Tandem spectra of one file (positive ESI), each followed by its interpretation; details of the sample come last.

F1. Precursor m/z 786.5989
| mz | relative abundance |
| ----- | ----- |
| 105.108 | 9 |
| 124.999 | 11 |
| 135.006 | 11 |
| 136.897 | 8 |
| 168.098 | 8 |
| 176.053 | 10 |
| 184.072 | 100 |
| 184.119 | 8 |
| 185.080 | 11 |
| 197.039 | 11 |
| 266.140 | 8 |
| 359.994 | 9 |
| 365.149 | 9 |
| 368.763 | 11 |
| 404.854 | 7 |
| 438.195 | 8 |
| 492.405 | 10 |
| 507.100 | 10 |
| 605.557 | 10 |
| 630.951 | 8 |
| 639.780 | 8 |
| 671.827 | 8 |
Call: PC 36:2, C44H84NO8P, [M+H]+; phosphatidylcholine by its class-specific fragments. Sum composition; the individual chains are not resolved. Observed at 288 s.
Peaks: 492.405 = C30H54NO4+; 365.149 = C19H26O5P+; 185.080 = C9H13O4+; 184.072 = C5H15NO4P+; 124.999 = C2H6O4P+

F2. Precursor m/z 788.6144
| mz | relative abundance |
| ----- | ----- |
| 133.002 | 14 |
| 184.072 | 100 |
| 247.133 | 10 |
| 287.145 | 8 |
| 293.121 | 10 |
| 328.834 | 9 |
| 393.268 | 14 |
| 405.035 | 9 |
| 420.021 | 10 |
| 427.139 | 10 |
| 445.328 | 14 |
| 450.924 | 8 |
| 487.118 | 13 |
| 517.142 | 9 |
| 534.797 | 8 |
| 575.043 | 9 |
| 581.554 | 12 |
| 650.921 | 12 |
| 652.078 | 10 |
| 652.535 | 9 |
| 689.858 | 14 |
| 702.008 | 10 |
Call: PC 36:1, C44H86NO8P, [M+H]+; phosphatidylcholine by its class-specific fragments. Sum composition; the individual chains are not resolved. Observed at 295 s.
Peaks: 581.554 = C37H73O4+; 247.133 = C15H19O3+; 184.072 = C9H12O4+•

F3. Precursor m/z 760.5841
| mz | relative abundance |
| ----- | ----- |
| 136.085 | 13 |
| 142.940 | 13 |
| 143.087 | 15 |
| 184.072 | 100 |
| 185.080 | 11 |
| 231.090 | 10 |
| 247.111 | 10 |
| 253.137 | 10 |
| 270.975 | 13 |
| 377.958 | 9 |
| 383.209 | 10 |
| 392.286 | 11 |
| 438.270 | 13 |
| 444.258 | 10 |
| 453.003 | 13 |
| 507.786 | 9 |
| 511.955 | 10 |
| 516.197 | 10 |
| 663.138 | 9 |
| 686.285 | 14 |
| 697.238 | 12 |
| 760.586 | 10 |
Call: phosphatidylcholine; PC 34:1; C42H82NO8P; [M+H]+. Observed at 299 s.
Peaks: 760.586 = C42H83NO8P+ precursor; 247.111 = C18H15O+; 231.090 = C13H13NO3+•; 185.080 = C9H13O4+; 184.072 = C9H12O4+•

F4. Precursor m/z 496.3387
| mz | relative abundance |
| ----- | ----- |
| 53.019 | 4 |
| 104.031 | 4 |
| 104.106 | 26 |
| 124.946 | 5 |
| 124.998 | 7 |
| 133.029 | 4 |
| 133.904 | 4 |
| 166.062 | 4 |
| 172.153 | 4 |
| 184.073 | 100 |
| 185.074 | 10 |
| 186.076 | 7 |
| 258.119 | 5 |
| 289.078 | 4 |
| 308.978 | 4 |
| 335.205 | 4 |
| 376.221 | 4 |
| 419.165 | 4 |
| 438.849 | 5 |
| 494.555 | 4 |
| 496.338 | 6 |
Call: LPC 16:0, C24H50NO7P, [M+H]+; lysophosphatidylcholine by its class-specific fragments. Branching and the place of the chain on the backbone are not determined. Observed at 354 s.
Peaks: 496.338 = C24H51NO7P+ precursor; 184.073 = C5H15NO4P+; 166.062 = C5H13NO3P+; 104.106 = C5H14NO+

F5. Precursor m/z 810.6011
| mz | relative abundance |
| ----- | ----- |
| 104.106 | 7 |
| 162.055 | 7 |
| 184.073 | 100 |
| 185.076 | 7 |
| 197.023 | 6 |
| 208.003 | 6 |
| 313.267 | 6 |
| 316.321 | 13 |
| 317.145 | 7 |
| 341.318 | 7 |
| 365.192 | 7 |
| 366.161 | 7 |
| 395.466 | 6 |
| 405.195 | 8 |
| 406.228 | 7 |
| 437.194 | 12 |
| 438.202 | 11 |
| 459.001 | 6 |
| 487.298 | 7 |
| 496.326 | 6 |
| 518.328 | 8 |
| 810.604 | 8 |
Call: Lipid: PC 38:4 (C46H84NO8P, [M+H]+). Observed at 363 s.
Peaks: 810.604 = C46H85NO8P+ precursor; 438.202 = C22H33NO6P+; 365.192 = C27H25O+; 341.318 = C25H41+; 316.321 = C19H42NO2+; 184.073 = C5H15NO4P+; 162.055 = C9H8NO2+

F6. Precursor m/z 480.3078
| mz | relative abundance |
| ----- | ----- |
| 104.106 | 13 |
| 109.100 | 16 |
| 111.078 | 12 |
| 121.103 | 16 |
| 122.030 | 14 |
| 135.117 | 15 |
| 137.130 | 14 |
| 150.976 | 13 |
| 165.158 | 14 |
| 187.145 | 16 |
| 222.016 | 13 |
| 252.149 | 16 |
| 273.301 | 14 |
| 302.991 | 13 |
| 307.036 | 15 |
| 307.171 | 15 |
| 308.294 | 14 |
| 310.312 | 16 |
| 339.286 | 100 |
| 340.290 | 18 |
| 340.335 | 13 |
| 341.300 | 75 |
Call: Fragments are those of a lysophosphatidylethanolamine. Mass fits LPE 18:1, C23H46NO7P, as [M+H]+. Observed at 366 s.
Peaks: 310.312 = C20H40NO+; 308.294 = C20H38NO+; 222.016 = C6H9NO6P+; 135.117 = C10H15+; 109.100 = C8H13+

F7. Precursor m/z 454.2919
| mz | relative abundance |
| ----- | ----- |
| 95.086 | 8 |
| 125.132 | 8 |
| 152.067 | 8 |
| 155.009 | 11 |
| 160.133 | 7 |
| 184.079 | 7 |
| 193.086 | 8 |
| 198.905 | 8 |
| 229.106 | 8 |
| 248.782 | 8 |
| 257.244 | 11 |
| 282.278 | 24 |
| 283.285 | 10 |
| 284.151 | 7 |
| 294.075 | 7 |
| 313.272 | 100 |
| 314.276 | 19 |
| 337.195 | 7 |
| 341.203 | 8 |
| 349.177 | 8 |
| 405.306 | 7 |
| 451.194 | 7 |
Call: Ion formula C21H45NO7P+; adduct and structure open. (p = 0.96). Observed at 372 s.
Peaks: 313.272 = C19H37O3+; 282.278 = C18H36NO+; 193.086 = C11H13O3+; 160.133 = C8H18NO2+; 125.132 = C9H17+; 95.086 = C7H11+

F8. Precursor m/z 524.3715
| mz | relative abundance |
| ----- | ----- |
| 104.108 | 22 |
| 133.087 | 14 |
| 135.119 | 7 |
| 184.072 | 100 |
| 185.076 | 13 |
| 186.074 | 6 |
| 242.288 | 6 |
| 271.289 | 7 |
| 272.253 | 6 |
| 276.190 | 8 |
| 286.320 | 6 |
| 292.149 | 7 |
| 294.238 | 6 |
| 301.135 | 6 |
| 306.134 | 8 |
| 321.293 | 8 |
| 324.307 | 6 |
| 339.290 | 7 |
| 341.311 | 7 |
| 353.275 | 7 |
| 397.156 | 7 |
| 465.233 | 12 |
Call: LPC 18:0, C26H54NO7P, [M+H]+; lysophosphatidylcholine by its class-specific fragments. Branching and the place of the chain on the backbone are not determined. Observed at 395 s.
Peaks: 339.290 = C21H39O3+; 184.072 = C9H12O4+•; 104.108 = C5H14NO+

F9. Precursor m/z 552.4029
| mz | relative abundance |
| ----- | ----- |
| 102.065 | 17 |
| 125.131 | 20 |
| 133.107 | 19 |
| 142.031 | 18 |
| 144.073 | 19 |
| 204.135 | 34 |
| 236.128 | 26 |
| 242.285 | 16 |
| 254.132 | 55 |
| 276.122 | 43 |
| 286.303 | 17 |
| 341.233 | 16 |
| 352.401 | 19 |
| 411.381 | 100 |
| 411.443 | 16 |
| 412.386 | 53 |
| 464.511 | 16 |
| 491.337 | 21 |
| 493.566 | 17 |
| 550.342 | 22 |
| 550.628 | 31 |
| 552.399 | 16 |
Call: Lipid: LPE 23:0 (C28H58NO7P, [M+H]+). Branching and the place of the chain on the backbone are not determined. Observed at 508 s.
Peaks: 552.399 = C28H59NO7P+ precursor; 411.381 = C26H51O3+; 242.285 = C16H36N+; 236.128 = C13H18NO3+

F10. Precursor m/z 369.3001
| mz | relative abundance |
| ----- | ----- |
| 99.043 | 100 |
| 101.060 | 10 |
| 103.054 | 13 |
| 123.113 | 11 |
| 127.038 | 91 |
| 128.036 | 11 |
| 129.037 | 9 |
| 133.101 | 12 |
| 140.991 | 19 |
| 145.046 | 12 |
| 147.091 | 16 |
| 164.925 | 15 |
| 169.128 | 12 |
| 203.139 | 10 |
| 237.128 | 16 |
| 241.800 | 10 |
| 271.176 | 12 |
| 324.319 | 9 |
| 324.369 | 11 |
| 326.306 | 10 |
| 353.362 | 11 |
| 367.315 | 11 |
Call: Ion formula C22H41O4+; adduct and structure open. (p = 0.95). Observed at 528 s.
Peaks: 133.101 = C10H13+; 127.038 = C6H7O3+; 103.054 = C8H7+; 101.060 = C5H9O2+; 99.043 = C5H7O2+

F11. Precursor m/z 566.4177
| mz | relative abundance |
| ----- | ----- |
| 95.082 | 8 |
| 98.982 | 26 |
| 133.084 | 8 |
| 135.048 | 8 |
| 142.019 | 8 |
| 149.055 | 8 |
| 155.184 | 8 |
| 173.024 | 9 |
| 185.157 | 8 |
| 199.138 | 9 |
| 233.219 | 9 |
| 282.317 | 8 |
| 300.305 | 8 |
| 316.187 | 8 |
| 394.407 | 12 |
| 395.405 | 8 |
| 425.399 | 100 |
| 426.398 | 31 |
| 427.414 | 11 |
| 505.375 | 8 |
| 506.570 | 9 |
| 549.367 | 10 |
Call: Fragments are those of a lysophosphatidylethanolamine. Mass fits LPE 24:0, C29H60NO7P, as [M+H]+. Observed at 548 s.
Peaks: 427.414 = C27H55O3+; 425.399 = C27H53O3+; 316.187 = C12H31NO6P+; 282.317 = C19H40N+

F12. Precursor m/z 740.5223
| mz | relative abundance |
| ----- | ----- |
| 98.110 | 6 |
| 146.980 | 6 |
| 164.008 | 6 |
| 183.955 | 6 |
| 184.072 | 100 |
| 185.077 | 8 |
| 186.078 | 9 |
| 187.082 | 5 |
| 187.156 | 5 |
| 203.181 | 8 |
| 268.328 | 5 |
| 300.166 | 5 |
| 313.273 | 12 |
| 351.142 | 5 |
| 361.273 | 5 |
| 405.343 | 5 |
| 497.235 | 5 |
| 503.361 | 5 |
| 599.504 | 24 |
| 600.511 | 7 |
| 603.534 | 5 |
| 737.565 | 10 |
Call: Ion formula C41H75NO8P+; adduct and structure open. (p = 0.99). Observed at 548 s.
Peaks: 603.534 = C39H71O4+; 600.511 = C35H71NO4P+; 599.504 = C39H67O4+; 503.361 = C31H52O3P+; 361.273 = C23H37O3+; 313.273 = C19H37O3+; 184.072 = C9H12O4+•

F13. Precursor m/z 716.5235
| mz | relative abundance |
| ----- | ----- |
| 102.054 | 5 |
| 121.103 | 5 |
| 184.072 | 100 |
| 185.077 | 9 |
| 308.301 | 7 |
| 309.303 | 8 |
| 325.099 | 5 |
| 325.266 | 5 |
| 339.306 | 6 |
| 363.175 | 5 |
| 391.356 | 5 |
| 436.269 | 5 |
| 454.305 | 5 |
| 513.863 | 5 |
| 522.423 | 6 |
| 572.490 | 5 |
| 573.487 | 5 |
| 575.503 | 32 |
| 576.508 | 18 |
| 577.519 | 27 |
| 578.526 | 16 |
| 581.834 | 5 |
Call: Ion formula C39H75NO8P+; adduct and structure open. (p = 0.99). Observed at 561 s.
Peaks: 577.519 = C37H69O4+; 576.508 = C33H71NO4P+; 575.503 = C37H67O4+; 573.487 = C37H65O4+; 391.356 = C26H47O2+; 339.306 = C25H39+; 184.072 = C5H15NO4P+

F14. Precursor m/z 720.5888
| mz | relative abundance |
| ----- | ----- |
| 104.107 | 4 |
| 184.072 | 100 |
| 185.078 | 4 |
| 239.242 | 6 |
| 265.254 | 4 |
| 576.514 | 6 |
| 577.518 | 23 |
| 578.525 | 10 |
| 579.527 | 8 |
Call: Lipid: PC O-32:0 (C40H82NO7P, [M+H]+). Sum composition; the individual chains are not resolved. Observed at 562 s.
Peaks: 578.525 = C33H73NO4P+; 577.518 = C37H69O4+; 576.514 = C33H71NO4P+; 265.254 = C18H33O+; 184.072 = C5H15NO4P+; 104.107 = C5H14NO+

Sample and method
Species named by the depositors: Pseudomonas aeruginosa group
Acquired on: maXis
Material: sputum culture in artificial CF medium
Setting: pH 6
Dataset: WinCF pH Experiments
Keywords: cystic fibrosis
